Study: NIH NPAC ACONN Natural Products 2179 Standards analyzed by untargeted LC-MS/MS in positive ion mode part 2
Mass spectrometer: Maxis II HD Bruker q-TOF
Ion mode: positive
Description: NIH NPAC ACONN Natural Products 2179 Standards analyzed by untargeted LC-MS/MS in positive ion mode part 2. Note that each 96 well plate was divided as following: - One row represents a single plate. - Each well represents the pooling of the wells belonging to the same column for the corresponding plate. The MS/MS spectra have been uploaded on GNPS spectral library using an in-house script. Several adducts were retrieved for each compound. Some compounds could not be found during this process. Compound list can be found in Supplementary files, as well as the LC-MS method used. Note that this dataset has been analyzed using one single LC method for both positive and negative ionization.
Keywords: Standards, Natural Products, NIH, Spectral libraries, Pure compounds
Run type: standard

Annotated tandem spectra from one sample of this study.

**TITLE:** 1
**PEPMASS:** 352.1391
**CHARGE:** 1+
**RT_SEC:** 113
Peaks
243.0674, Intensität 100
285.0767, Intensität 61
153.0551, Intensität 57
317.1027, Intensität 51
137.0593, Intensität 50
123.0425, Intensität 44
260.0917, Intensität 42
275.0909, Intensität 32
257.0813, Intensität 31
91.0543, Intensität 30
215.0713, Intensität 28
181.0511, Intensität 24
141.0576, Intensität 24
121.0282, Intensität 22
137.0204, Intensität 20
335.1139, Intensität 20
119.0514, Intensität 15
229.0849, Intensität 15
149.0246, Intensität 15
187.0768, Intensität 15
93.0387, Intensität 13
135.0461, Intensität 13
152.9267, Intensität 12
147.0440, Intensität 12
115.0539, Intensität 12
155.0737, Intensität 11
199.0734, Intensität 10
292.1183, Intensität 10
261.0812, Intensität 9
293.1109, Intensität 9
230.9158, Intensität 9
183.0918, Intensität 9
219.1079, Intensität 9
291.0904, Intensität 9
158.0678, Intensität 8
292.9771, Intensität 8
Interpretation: Composition C17H22NO7+; not identified further. (p = 0.91)

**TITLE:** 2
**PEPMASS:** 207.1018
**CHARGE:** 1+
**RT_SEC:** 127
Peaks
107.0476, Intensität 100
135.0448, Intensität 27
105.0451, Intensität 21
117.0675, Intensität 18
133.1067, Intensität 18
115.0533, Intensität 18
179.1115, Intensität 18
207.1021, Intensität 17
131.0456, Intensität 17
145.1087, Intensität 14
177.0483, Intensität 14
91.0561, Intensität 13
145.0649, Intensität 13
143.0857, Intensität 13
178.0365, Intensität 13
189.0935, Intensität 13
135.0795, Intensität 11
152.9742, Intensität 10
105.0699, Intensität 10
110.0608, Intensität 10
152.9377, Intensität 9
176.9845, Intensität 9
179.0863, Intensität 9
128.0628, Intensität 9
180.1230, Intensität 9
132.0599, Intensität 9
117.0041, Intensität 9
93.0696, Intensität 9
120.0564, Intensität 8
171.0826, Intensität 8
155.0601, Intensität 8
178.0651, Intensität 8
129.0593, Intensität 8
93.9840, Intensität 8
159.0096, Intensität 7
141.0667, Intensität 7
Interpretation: Composition C12H15O3+; not identified further. (p = 0.97)

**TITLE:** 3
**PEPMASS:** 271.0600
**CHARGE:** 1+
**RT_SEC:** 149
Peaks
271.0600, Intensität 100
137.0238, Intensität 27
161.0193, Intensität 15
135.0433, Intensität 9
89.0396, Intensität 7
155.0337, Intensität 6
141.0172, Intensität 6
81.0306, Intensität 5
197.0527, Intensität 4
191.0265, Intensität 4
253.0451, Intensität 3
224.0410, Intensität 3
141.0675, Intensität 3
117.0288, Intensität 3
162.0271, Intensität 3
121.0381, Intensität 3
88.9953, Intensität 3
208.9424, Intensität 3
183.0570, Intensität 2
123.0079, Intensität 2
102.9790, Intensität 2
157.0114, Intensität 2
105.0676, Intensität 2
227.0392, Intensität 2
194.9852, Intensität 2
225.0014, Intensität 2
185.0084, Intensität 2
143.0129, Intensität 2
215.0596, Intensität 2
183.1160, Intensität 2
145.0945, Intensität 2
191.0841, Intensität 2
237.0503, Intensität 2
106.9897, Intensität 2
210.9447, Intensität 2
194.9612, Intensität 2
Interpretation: Composition C15H11O5+; not identified further. (p = 0.99)
